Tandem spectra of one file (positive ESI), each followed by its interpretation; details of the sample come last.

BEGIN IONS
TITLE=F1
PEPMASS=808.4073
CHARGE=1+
72.0810 33 C4H10N+
86.0965 37 C5H12N+
120.0808 71 C8H10N+
176.9120 8
187.1080 30 C8H15N2O3+
201.1234 100 C9H17N2O3+
215.1023 9 C9H15N2O4+
229.1184 55 C10H17N2O4+
233.1636 15 C12H19N5+•
261.1596 16 C15H21N2O2+
286.9460 9
344.1446 71
443.2140 11
750.3269 8
END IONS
Ion C37H58N7O13+, likely [M+H]+ of C37H57N7O13; structure open. Likely class: Polypeptides. Confidence 0.97. It comes off at 217 s.

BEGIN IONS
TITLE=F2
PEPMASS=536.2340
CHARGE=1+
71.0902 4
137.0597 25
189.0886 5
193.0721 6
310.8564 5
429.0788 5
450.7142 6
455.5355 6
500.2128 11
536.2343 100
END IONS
Unassigned. It comes off at 217 s.

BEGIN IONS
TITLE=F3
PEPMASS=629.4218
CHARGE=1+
55.8912 6
77.9797 5
86.0965 100 C5H12N+
157.1337 42 C8H17N2O+
185.1287 36 C9H17N2O2+
187.1446 12 C9H19N2O2+
197.1099 8
197.1282 9 C10H17N2O2+
215.1393 28 C10H19N2O3+
231.1696 9 C11H23N2O3+
381.2490 16
427.4301 7
455.1686 8
526.9892 9
END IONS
Ion C30H57N6O8+, likely [M+H]+ of C30H56N6O8; structure open. Confidence 0.95. It comes off at 219 s.

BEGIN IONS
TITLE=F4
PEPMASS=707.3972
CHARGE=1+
86.0964 100 C5H12N+
120.0808 26 C8H10N+
201.1231 7 C9H17N2O3+
229.1180 17 C10H17N2O4+
233.1649 22 C14H21N2O+
261.1596 15 C15H21N2O2+
342.2021 15 C16H28N3O5+
END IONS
Ion C34H55N6O10+, likely [M+H]+ of C34H54N6O10; structure open. Likely class: Carboxylic acids and derivatives. Confidence 0.96. It comes off at 219 s.

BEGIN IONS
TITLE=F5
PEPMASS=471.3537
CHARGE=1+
86.0965 100 C5H12N+
199.1803 35 C11H23N2O+
227.1755 29 C12H23N2O2+
245.1853 19 C12H25N2O3+
END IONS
Composition C24H47N4O5+; not identified further. Confidence 1.00. It comes off at 223 s.

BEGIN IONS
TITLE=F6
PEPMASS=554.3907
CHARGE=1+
70.0654 48 C4H8N+
72.0810 6 C4H10N+
86.0964 44 C5H12N+
120.0809 6 C8H10N+
182.8196 4
199.1807 23 C11H23N2O+
215.1391 100 C10H19N2O3+
227.1759 21 C12H23N2O2+
286.2461 5
405.1493 5
552.5567 6
END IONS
Ion C28H52N5O6+, likely [M+H]+ of C28H51N5O6; structure open. Likely class: Polypeptides. Confidence 0.94. It comes off at 223 s.

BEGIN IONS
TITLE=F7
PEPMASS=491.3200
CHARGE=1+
76.0779 4
86.0964 100 C5H12N+
120.0808 50 C8H10N+
181.9643 4
205.8221 5
231.1702 26 C11H23N2O3+
233.1643 36 C14H21N2O+
261.1594 22 C15H21N2O2+
END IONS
Composition C26H43N4O5+; not identified further. Likely class: Polypeptides. Confidence 1.00. It comes off at 223 s.

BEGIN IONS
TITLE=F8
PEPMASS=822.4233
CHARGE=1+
86.0965 73 C5H12N+
120.0807 37 C8H10N+
201.1232 100 C9H17N2O3+
229.1183 45 C10H17N2O4+
233.1647 21 C14H21N2O+
261.1600 9 C15H21N2O2+
344.1450 61 C14H22N3O7+
376.1880 7
457.2308 8
END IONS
Ion C38H60N7O13+, likely [M+H]+ of C38H59N7O13; structure open. Likely class: Polypeptides. Confidence 0.95. It comes off at 227 s.

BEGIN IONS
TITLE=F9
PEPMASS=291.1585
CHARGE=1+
93.0699 11 C7H9+
97.0648 9 C6H9O+
135.0797 10 C9H11O+
147.1169 9 C11H15+
163.0754 9 C10H11O2+
171.1173 8 C13H15+
187.1113 8 C13H15O+
199.1478 10 C15H19+ (loss of C2H4O4)
209.1329 12 C16H17+ (loss of CH6O4)
217.1583 13 C15H21O+ (loss of C2H2O3)
227.1433 86 C16H19O+ (loss of CH2O2 + H2O)
245.1536 100 C16H21O2+ (loss of CH2O2)
273.1485 10 C17H21O3+ (loss of H2O)
291.1590 88 C17H23O4+ precursor
END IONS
Ion C17H23O4+, likely [M+H]+ of C17H22O4; structure open. Confidence 0.92. It comes off at 234 s.

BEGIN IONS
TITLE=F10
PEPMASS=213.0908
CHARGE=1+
91.0543 11 C7H7+
103.0539 4 C8H7+
107.0493 39 C7H7O+
121.0283 8 C7H5O2+ (loss of C7H8)
135.0440 100 C8H7O2+ (loss of C6H6)
167.0855 9 C13H11+ (loss of CH2O2)
195.0813 5 C14H11O+ (loss of H2O)
213.0910 78 C14H13O2+ precursor
END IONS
Ion C14H13O2+, likely [M+H]+ of C14H12O2; structure open. Likely class: Stilbenes. Confidence 0.97. It comes off at 251 s.
Chance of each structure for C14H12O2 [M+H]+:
Pinosylvin, Oc1cc(O)cc(C=Cc2ccccc2)c1: 0.30
2-phenyl-2,3-dihydro-1-benzofuran-4-ol, Oc1cccc2c1CC(c1ccccc1)O2: 0.04
not listed: 0.66

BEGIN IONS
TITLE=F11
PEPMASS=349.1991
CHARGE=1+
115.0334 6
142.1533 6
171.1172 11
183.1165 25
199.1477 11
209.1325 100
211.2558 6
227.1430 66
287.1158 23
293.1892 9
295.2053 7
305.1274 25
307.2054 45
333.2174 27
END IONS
No annotation. It comes off at 265 s.

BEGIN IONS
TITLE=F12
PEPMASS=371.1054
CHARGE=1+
70.0654 13 C4H8N+
116.0705 17 C5H10NO2+
228.0477 100 C13H10NOS+
229.0511 11
274.0533 16 C14H12NO3S+ (loss of C5H7NO)
371.1073 13 C19H19N2O4S+ precursor
END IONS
Composition C19H19N2O4S+; not identified further. Likely class: Carboxylic acids and derivatives. Confidence 0.97. It comes off at 268 s.

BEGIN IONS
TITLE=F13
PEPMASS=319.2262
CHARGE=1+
95.0856 12 C7H11+
107.0856 12 C8H11+
109.1013 32 C8H13+
121.1013 14 C9H13+
145.1008 12 C11H13+
147.1168 22 C11H15+
151.1116 24 C10H15O+
159.1171 14 C12H15+
199.1479 14 C15H19+
209.1326 23
223.1485 25 C17H19+ (loss of C3H12O3)
255.2105 45 C19H27+ (loss of CH2O2 + H2O)
263.1793 22
273.2209 100 C19H29O+ (loss of CH2O2)
END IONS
Ion C20H31O3+, likely [M+H]+ of C20H30O3; structure open. Likely class: Prenol lipids. Confidence 0.76. It comes off at 269 s.
Chance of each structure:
Isosteviol, CC12CCC3C(CCC4C(C)(C(=O)O)CCCC34C)(CC1=O)C2 as [M+H]+: 0.12
Steviol, C=C1CC23CCC4C(C)(C(=O)O)CCCC4(C)C2CCC1(O)C3 as [M+H]+: 0.09
C=C1CCC2C(C)(C(=O)O)CCCC2(C)C1CCC(=CCO)CO as [M+H-H2O]+: 0.07
CC(C)C1=CC2(O)CCC3C(C)(C)CCCC34C(=O)OC24CC1 as [M+H]+: 0.05
not listed: 0.67

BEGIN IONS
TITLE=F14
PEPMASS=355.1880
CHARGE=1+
81.0699 9 C6H9+
95.0858 5 C7H11+
107.0853 8 C8H11+
119.0848 4 C9H11+
135.1163 4 C10H15+
145.1010 10 C11H13+
159.1169 14 C12H15+
161.1320 4 C12H17+
175.1475 4 C13H19+
227.1793 4 C17H23+
337.1769 100 C20H26NaO3+ (loss of H2O)
337.2476 5
338.1819 4
355.1917 47 C20H28NaO4+ precursor
END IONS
Ion C20H28NaO4+, likely [M+Na]+ of C20H28O4; structure open. Confidence 0.96. It comes off at 273 s.

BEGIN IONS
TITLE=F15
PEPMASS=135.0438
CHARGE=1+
79.0545 10 C6H7+ (loss of C2O2)
93.0698 7
107.0490 100 C7H7O+ (loss of CO)
107.0854 6
108.0527 4
135.0439 47 C8H7O2+ precursor
END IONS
Composition C8H7O2+; not identified further. Possibly formed in the source. Confidence 1.00. It comes off at 279 s.

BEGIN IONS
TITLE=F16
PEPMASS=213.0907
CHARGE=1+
91.0542 10 C7H7+
103.0542 7 C8H7+
107.0491 44 C7H7O+
121.0283 7 C7H5O2+ (loss of C7H8)
135.0440 100 C8H7O2+ (loss of C6H6)
167.0854 10 C13H11+ (loss of CH2O2)
195.0803 5 C14H11O+ (loss of H2O)
213.0909 77 C14H13O2+ precursor
END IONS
Composition C14H13O2+; not identified further. Likely class: Stilbenes. Confidence 1.00. It comes off at 282 s.

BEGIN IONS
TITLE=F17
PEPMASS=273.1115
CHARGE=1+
103.0542 10 C8H7+
107.0489 11 C7H7O+
121.0650 6 C8H9O+
131.0492 22 C9H7O+
135.0442 14 C8H7O2+
137.0597 33 C8H9O2+
139.0750 7 C8H11O2+
149.0598 23 C9H9O2+
151.0757 4 C9H11O2+
164.0833 18 C10H12O2+•
195.0802 7 C14H11O+ (loss of C2H6O3)
227.1076 8 C15H15O2+ (loss of CH2O2)
227.1807 5
273.1118 100 C16H17O4+ precursor
END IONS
Composition C16H17O4+; not identified further. Confidence 1.00. It comes off at 297 s.

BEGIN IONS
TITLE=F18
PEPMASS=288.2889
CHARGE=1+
56.0698 5
57.0704 9 C4H9+
58.9062 5
85.1007 6 C6H13+
88.0758 10
90.9764 11
106.0863 35
107.0854 6 C8H11+
163.9371 7
220.9341 7
288.2889 100 C17H38NO2+ precursor
END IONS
Composition C17H38NO2+; not identified further. Confidence 1.00. It comes off at 303 s.

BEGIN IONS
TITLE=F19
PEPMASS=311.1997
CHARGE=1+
91.9121 10
107.0856 8 C8H11+
145.1012 68 C11H13+
157.1018 6 C12H13+
169.1018 5 C13H13+
171.1172 5 C13H15+
181.1003 7 C14H13+
195.1168 25 C15H15+
223.1469 6
236.1559 67 C18H20+•
251.1793 71 C19H23+ (loss of C2H4O2)
272.2902 5
273.9507 6
311.2005 100 C21H27O2+ precursor
END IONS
Composition C21H27O2+; not identified further. Confidence 1.00. It comes off at 305 s.

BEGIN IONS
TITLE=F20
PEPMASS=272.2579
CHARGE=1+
84.9600 4
86.0602 6 C4H8NO+
100.0757 16 C5H10NO+
254.2475 100 C16H32NO+ (loss of H2O)
272.2587 54 C16H34NO2+ precursor
END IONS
Ion C16H34NO2+, likely [M+H]+ of C16H33NO2; structure open. Confidence 0.80. It comes off at 307 s.
Chance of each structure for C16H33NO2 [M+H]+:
CCCCCCCCCCCCN1CCOC(O)C1 (in silico): 0.11
not listed: 0.89

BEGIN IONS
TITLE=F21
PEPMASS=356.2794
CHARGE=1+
60.0449 21 C2H6NO+
67.0546 9 C5H7+
81.0701 19 C6H9+
83.0853 5 C6H11+
95.0853 19 C7H11+
109.1011 9 C8H13+
123.1168 6 C9H15+
135.1165 5 C10H15+
154.1228 6 C9H16NO+
158.1534 3 C9H20NO+
251.1799 6
296.2578 7 C18H34NO2+ (loss of C2H4O2)
314.2678 15 C18H36NO3+ (loss of C2H2O)
356.2796 100 C20H38NO4+ precursor
END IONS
Composition C20H38NO4+; not identified further. Confidence 1.00. It comes off at 320 s.

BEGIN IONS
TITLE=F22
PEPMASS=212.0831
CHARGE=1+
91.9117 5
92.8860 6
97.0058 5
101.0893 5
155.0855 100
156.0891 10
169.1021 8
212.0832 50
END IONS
No confident match or formula. It comes off at 332 s.

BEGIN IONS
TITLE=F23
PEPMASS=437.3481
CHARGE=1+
60.0560 4
70.0654 33 C4H8N+
81.0699 4 C6H9+
95.0854 3 C7H11+
112.0870 15 C5H10N3+
114.1024 8 C5H12N3+
115.0865 12 C5H11N2O+
116.0705 21 C5H10NO2+
130.0968 3 C5H12N3O+
158.0924 40 C6H12N3O2+
175.1190 23 C6H15N4O2+
378.3015 4 C23H40NO3+ (loss of CH5N3)
420.3206 8 C24H42N3O3+ (loss of NH3)
437.3482 100 C24H45N4O3+ precursor
END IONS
Ion C24H45N4O3+, likely [M+H]+ of C24H44N4O3; structure open. Likely class: Carboxylic acids and derivatives. Confidence 0.99. It comes off at 352 s.

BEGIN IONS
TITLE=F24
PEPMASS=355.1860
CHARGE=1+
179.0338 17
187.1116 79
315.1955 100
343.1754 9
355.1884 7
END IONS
Unassigned. It comes off at 364 s.

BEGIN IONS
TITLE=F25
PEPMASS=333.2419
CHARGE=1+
51.0300 5
52.9682 5
123.0441 100 C7H7O2+
192.0913 6
287.1984 11
333.2419 11 C21H33O3+ precursor
END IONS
Composition C21H33O3+; not identified further. Confidence 0.92. It comes off at 378 s.
Chance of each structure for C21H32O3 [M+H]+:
CC1(C)CCCC2(C)C1CCC(C)(O)C2Cc1ccc(O)c(O)c1: 0.15
CC1(C)CCCC2(C)C1CCC(C)(O)C2Cc1cc(O)ccc1O: 0.04
not listed: 0.81

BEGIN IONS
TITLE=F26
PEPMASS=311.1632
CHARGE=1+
195.1163 6 C15H15+
222.1041 18 C16H14O+•
223.1118 62 C16H15O+ (loss of C4H8O2)
225.1276 6 C16H17O+ (loss of C4H6O2)
265.1586 92 C19H21O+ (loss of CH2O2)
266.1606 6
267.1729 23
283.1687 100 C19H23O2+ (loss of CO)
284.1717 5
311.1638 30 C20H23O3+ precursor
END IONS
Composition C20H23O3+; not identified further. Confidence 0.97. It comes off at 382 s.

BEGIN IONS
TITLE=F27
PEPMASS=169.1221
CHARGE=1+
55.0547 10 C4H7+
57.0703 10 C4H9+
67.0545 10 C5H7+
68.9974 15 C3HO2+
71.0131 63 C3H3O2+ (loss of C7H14)
71.0494 5 C4H7O+ (loss of C6H10O)
81.0700 19 C6H9+ (loss of C4H8O2)
83.0855 6 C6H11+ (loss of C4H6O2)
99.0440 17 C5H7O2+ (loss of C5H10)
113.0596 31 C6H9O2+ (loss of C4H8)
127.0755 9 C7H11O2+ (loss of C3H6)
128.9506 22
146.9615 13
169.1223 100 C10H17O2+ precursor
END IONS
Ion C10H17O2+, likely [M+H]+ of C10H16O2; structure open. Confidence 0.95. It comes off at 409 s.

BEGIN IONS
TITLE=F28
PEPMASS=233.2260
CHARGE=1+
67.0545 55 C5H7+
79.0544 23 C6H7+
81.0700 57 C6H9+
83.0858 10 C6H11+
93.0699 45 C7H9+
95.0855 61 C7H11+
107.0856 36 C8H11+
109.1015 8 C8H13+
121.1012 100 C9H13+
135.1168 76 C10H15+ (loss of C7H14)
149.1321 34 C11H17+ (loss of C6H12)
151.1475 17 C11H19+ (loss of C6H10)
163.1478 7 C12H19+ (loss of C5H10)
233.2264 100 C17H29+ precursor
END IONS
Composition C17H29+; not identified further. Confidence 1.00. It comes off at 413 s.

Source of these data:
Organism or sample type: Mus musculus
MS platform: Q Exactive
Time: day 48
Material: feces
Strain: C57BL/6N
Social defeat: SD
Treatment: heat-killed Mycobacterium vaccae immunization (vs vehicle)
Setting: chronic disruption of rhythms
Latitude and longitude as deposited: 40.10 N, 107.25 W
Method: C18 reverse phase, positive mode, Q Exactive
Title: ONR Primary - Stool
MassIVE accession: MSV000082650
